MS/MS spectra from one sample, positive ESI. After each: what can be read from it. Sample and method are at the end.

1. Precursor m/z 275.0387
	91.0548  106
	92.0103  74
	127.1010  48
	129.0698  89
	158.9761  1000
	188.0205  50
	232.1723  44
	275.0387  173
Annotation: The ion is C16H13Cl2+. Estimated probability 0.99. It comes off at 20.2 min.
Peak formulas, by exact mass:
275.0387 precursor
158.9761 C7H5Cl2+
129.0698 C10H9+
91.0548 C7H7+
Possible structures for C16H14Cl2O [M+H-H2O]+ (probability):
4-(3,4-dichlorophenyl)-1,2,3,4-tetrahydronaphthalen-1-ol, OC1CCC(c2ccc(Cl)c(Cl)c2)c2ccccc21 0.16
none of these 0.84

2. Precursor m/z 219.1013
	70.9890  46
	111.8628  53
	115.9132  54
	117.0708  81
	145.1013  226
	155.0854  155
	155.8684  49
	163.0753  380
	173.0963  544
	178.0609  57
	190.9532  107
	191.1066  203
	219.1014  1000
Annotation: The ion is C13H15O3+. Estimated probability 1.00. It comes off at 16.4 min.
Peak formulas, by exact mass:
219.1014 precursor
191.1066 C12H15O2+ loss of CO
173.0963 C12H13O+ loss of CH2O2
163.0753 C10H11O2+ loss of C3H4O
155.0854 C12H11+ loss of CH2O2 + H2O
145.1013 C11H13+ loss of C2H2O3
117.0708 C9H9+
Possible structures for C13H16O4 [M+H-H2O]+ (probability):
Ibuprofen carboxy acid, CC(Cc1ccc(C(C)C(=O)O)cc1)C(=O)O 0.30
none of these 0.70

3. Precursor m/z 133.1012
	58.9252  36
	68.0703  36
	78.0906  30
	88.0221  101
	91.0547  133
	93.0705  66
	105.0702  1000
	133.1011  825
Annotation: The ion is C10H13+. Estimated probability 1.00. It comes off at 15.3 min.
Peak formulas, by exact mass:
133.1011 precursor
105.0702 C8H9+ loss of C2H4
93.0705 C7H9+ loss of C3H4
91.0547 C7H7+ loss of C3H6

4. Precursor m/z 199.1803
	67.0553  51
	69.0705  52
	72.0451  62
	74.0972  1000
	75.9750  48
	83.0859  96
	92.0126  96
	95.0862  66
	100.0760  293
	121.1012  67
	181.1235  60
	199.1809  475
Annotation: Ion C11H23N2O+, likely [M+H]+ of C11H22N2O; structure open. Likely class: Organic carbonic acids and derivatives. Estimated probability 0.94. It comes off at 20.3 min.
Peak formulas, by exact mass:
199.1809 precursor
121.1012 C9H13+ loss of C2H10N2O
100.0760 C5H10NO+ loss of C6H13N
95.0862 C7H11+
83.0859 C6H11+
74.0972 C4H12N+
72.0451 C3H6NO+
69.0705 C5H9+
67.0553 C5H7+
Possible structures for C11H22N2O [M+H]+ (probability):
3-cyclohexyl-1,1-diethylurea, CCN(CC)C(=O)NC1CCCCC1 0.20
none of these 0.80

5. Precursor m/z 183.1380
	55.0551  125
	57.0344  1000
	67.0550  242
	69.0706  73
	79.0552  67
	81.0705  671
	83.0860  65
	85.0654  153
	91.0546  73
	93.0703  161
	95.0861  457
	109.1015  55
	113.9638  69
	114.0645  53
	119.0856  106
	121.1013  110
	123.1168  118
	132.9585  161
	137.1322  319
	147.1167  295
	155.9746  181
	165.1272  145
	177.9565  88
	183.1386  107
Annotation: The ion is C11H19O2+. Estimated probability 1.00. It comes off at 19.9 min.
Peak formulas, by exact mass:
183.1386 precursor
165.1272 C11H17O+ loss of H2O
147.1167 C11H15+ loss of 2 H2O
137.1322 C10H17+ loss of CH2O2
123.1168 C9H15+ loss of C2H4O2
121.1013 C9H13+ loss of C2H6O2
119.0856 C9H11+ loss of C2H8O2
109.1015 C8H13+ loss of C3H6O2
95.0861 C7H11+ loss of C4H8O2
93.0703 C7H9+ loss of C4H10O2
91.0546 C7H7+ loss of C4H12O2
85.0654 C5H9O+ loss of C6H10O
83.0860 C6H11+
81.0705 C6H9+
79.0552 C6H7+
69.0706 C5H9+
67.0550 C5H7+
57.0344 C3H5O+
55.0551 C4H7+

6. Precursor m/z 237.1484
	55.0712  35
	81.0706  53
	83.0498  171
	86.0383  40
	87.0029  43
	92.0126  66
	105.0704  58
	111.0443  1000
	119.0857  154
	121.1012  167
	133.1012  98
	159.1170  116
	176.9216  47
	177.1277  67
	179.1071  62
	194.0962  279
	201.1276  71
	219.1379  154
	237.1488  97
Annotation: The ion is C14H21O3+. Estimated probability 0.98. It comes off at 18.4 min.
Peak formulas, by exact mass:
237.1488 precursor
219.1379 C14H19O2+ loss of H2O
201.1276 C14H17O+ loss of 2 H2O
179.1071 C11H15O2+ loss of C3H6O
177.1277 C12H17O+ loss of C2H4O2
159.1170 C12H15+ loss of C2H6O3
133.1012 C10H13+
121.1012 C9H13+
119.0857 C9H11+
111.0443 C6H7O2+
105.0704 C8H9+
83.0498 C5H7O+
81.0706 C6H9+

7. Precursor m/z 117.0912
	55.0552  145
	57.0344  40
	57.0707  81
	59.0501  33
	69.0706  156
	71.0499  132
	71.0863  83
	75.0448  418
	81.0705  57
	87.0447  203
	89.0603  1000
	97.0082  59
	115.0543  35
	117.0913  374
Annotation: Ion C6H13O2+, likely [M+H]+ of C6H12O2; structure open. Estimated probability 0.99. It comes off at 16.2 min.
Peak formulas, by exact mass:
117.0913 precursor
89.0603 C4H9O2+ loss of C2H4
87.0447 C4H7O2+ loss of C2H6
81.0705 C6H9+ loss of 2 H2O
75.0448 C3H7O2+ loss of C3H6
71.0863 C5H11+ loss of CH2O2
71.0499 C4H7O+ loss of C2H6O
69.0706 C5H9+ loss of CH4O2
57.0707 C4H9+ loss of C2H4O2
55.0552 C4H7+ loss of C2H6O2
Possible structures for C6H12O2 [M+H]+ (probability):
hexanoate, CCCCCC(=O)O 0.57
4-Methylvaleric acid, CC(C)CCC(=O)O 0.10
2-Methylvaleric Acid, CCCC(C)C(=O)O 0.05
CCC(C)CC(=O)O 0.04
none of these 0.24

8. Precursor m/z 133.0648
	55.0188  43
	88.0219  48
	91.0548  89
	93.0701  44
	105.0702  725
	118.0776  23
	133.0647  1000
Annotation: The ion is C9H9O+. Estimated probability 1.00. It comes off at 16.4 min.
Peak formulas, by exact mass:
133.0647 precursor
105.0702 C8H9+ loss of CO
91.0548 C7H7+ loss of C2H2O
55.0188 C3H3O+ loss of C6H6

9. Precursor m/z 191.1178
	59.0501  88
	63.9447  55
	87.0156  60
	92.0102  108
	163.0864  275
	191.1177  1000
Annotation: Ion C11H15N2O+, likely [M+H]+ of C11H14N2O; structure open. Estimated probability 0.90. It comes off at 18.5 min.
Peak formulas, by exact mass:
191.1177 precursor
163.0864 C9H11N2O+ loss of C2H4
59.0501 C3H7O+

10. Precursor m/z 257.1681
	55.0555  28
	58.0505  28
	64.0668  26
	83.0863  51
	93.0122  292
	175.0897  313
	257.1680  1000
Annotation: Ion C13H25N2OS+, likely [M+H]+ of C13H24N2OS; structure open. Estimated probability 0.98. It comes off at 19.8 min.
Peak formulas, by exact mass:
257.1680 precursor
175.0897 C7H15N2OS+ loss of C6H10
83.0863 C6H11+

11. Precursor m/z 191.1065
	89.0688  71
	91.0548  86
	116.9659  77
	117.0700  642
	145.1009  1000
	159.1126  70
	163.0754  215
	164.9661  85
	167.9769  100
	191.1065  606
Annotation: The ion is C12H15O2+. May be an in-source fragment. Estimated probability 1.00. It comes off at 16.4 min.
Peak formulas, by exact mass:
191.1065 precursor
163.0754 C10H11O2+ loss of C2H4
145.1009 C11H13+ loss of CH2O2
117.0700 C9H9+ loss of C3H6O2
91.0548 C7H7+

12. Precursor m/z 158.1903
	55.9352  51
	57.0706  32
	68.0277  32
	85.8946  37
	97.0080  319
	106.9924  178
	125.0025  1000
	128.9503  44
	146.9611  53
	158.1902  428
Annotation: No annotation. It comes off at 15.5 min.

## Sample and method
Mass spectrometer: Q Exactive
Study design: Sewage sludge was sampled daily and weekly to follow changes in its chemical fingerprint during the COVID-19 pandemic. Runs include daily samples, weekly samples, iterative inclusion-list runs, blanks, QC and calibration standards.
Method: iterative inclusion list acquisition
Material: sewage sludge
Dataset: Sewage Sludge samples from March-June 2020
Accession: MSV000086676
